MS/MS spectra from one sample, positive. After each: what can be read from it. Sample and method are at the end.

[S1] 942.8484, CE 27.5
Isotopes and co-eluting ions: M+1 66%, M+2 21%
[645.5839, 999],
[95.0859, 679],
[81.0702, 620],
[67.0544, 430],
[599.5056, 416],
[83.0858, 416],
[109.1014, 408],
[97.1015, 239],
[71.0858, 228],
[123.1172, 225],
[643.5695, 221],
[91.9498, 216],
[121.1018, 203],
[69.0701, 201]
triacylglycerol; TG 57:4; C60H108O6; [M+NH4]+. Retention time: 21.3 min.
Peak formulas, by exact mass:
  m/z 645.5839 C42H77O4+
  m/z 643.5695 C42H75O4+
  m/z 599.5056 C39H67O4+
  m/z 123.1172 C9H15+
  m/z 121.1018 C9H13+
  m/z 109.1014 C8H13+
  m/z 97.1015 C7H13+
  m/z 95.0859 C7H11+
  m/z 83.0858 C6H11+
  m/z 81.0702 C6H9+
  m/z 71.0858 C5H11+
  m/z 69.0701 C5H9+
  m/z 67.0544 C5H7+

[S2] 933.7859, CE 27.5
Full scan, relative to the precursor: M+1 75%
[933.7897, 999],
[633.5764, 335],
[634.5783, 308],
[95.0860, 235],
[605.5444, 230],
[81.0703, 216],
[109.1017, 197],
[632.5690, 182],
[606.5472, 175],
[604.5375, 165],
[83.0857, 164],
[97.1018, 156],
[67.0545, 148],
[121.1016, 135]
Ion formula probably C59H106NaO6+. Retention time: 21.3 min.
Peak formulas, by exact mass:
  m/z 933.7897 precursor
  m/z 633.5764 C39H78NaO4+
  m/z 121.1016 C9H13+
  m/z 109.1017 C8H13+
  m/z 97.1018 C7H13+
  m/z 95.0860 C7H11+
  m/z 83.0857 C6H11+
  m/z 81.0703 C6H9+
  m/z 67.0545 C5H7+

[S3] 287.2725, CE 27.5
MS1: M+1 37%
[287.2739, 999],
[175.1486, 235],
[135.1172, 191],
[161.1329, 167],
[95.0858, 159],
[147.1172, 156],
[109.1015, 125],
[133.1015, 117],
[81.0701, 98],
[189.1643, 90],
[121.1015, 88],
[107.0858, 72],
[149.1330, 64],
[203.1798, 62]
The ion is C21H35+. Retention time: 21.3 min.
Peak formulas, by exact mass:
  m/z 287.2739 precursor
  m/z 203.1798 C15H23+ loss of C6H12
  m/z 189.1643 C14H21+ loss of C7H14
  m/z 175.1486 C13H19+
  m/z 161.1329 C12H17+
  m/z 149.1330 C11H17+
  m/z 147.1172 C11H15+
  m/z 135.1172 C10H15+
  m/z 133.1015 C10H13+
  m/z 121.1015 C9H13+
  m/z 109.1015 C8H13+
  m/z 107.0858 C8H11+
  m/z 95.0858 C7H11+
  m/z 81.0701 C6H9+

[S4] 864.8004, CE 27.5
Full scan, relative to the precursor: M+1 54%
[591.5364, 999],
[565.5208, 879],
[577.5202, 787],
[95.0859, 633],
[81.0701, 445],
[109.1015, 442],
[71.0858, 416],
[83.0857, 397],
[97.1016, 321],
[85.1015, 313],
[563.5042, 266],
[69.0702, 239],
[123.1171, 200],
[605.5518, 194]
[M+NH4]+ of TG 51:1, C54H102O6 (rule-based lipid annotation). Retention time: 21.3 min.
Peak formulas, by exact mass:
  m/z 605.5518 C39H73O4+
  m/z 591.5364 C38H71O4+
  m/z 577.5202 C37H69O4+
  m/z 565.5208 C36H69O4+
  m/z 563.5042 C36H67O4+
  m/z 123.1171 C9H15+
  m/z 109.1015 C8H13+
  m/z 97.1016 C7H13+
  m/z 95.0859 C7H11+
  m/z 85.1015 C6H13+
  m/z 83.0857 C6H11+
  m/z 81.0701 C6H9+
  m/z 71.0858 C5H11+
  m/z 69.0702 C5H9+

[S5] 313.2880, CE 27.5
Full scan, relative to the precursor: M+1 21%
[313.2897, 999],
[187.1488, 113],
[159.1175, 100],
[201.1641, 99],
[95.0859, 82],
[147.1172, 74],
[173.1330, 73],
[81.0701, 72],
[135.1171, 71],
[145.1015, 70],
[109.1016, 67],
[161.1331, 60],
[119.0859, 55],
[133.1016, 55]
The ion is C23H37+. Retention time: 21.3 min.
Peak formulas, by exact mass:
  m/z 313.2897 precursor
  m/z 201.1641 C15H21+
  m/z 187.1488 C14H19+
  m/z 173.1330 C13H17+
  m/z 161.1331 C12H17+
  m/z 159.1175 C12H15+
  m/z 147.1172 C11H15+
  m/z 145.1015 C11H13+
  m/z 135.1171 C10H15+
  m/z 133.1016 C10H13+
  m/z 119.0859 C9H11+
  m/z 109.1016 C8H13+
  m/z 95.0859 C7H11+
  m/z 81.0701 C6H9+

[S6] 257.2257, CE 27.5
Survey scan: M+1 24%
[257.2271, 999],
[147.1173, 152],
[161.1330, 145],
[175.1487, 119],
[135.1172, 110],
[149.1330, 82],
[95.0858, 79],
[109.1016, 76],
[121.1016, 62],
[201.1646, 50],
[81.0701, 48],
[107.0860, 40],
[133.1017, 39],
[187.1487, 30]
The ion is C19H29+. Class: Steroids and steroid derivatives. Retention time: 21.3 min.
Possible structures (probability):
  8% Androstane-3,17-diol, CC12CCC3C(CCC4CC(O)CCC43C)C1CCC2O as [M+H-2H2O]+
  8% CC12CCCC1C1CC=C3CC(O)CCC3(C)C1CC2 as [M+H-H2O]+
  8% CC12CCCC=C1CCC1C2CCC2(C)C(O)CCC12 as [M+H-H2O]+
  76% none of these
Peak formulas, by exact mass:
  m/z 257.2271 precursor
  m/z 201.1646 C15H21+ loss of C4H8
  m/z 187.1487 C14H19+ loss of C5H10
  m/z 175.1487 C13H19+ loss of C6H10
  m/z 161.1330 C12H17+ loss of C7H12
  m/z 149.1330 C11H17+
  m/z 147.1173 C11H15+
  m/z 135.1172 C10H15+
  m/z 133.1017 C10H13+
  m/z 121.1016 C9H13+
  m/z 109.1016 C8H13+
  m/z 107.0860 C8H11+
  m/z 95.0858 C7H11+
  m/z 81.0701 C6H9+

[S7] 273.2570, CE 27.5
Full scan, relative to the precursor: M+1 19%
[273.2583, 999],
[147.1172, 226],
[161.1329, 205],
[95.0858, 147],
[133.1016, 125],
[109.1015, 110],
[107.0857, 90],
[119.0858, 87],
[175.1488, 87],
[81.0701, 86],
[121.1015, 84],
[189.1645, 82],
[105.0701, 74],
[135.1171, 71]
The ion is C20H33+. Retention time: 21.3 min.
Peak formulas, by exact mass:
  m/z 273.2583 precursor
  m/z 189.1645 C14H21+ loss of C6H12
  m/z 175.1488 C13H19+ loss of C7H14
  m/z 161.1329 C12H17+
  m/z 147.1172 C11H15+
  m/z 135.1171 C10H15+
  m/z 133.1016 C10H13+
  m/z 121.1015 C9H13+
  m/z 119.0858 C9H11+
  m/z 109.1015 C8H13+
  m/z 107.0857 C8H11+
  m/z 105.0701 C8H9+
  m/z 95.0858 C7H11+
  m/z 81.0701 C6H9+

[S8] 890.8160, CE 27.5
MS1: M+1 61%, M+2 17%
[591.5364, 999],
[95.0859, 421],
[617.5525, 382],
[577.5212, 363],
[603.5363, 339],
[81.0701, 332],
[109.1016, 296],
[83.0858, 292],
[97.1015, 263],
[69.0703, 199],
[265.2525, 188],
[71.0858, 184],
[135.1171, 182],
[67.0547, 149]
Level 3: TG 53:2 | C56H104O6 | [M+NH4]+. Retention time: 21.3 min.
Peak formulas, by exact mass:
  m/z 617.5525 C40H73O4+
  m/z 603.5363 C39H71O4+
  m/z 591.5364 C38H71O4+
  m/z 577.5212 C37H69O4+
  m/z 265.2525 C18H33O+
  m/z 135.1171 C10H15+
  m/z 109.1016 C8H13+
  m/z 97.1015 C7H13+
  m/z 95.0859 C7H11+
  m/z 83.0858 C6H11+
  m/z 81.0701 C6H9+
  m/z 71.0858 C5H11+
  m/z 69.0703 C5H9+
  m/z 67.0547 C5H7+

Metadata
MS platform: Thermo Q Exactive Orbitrap
Study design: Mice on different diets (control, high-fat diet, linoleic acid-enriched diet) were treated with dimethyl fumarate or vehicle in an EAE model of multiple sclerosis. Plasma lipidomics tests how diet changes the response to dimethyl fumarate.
Run type: pooled QC
This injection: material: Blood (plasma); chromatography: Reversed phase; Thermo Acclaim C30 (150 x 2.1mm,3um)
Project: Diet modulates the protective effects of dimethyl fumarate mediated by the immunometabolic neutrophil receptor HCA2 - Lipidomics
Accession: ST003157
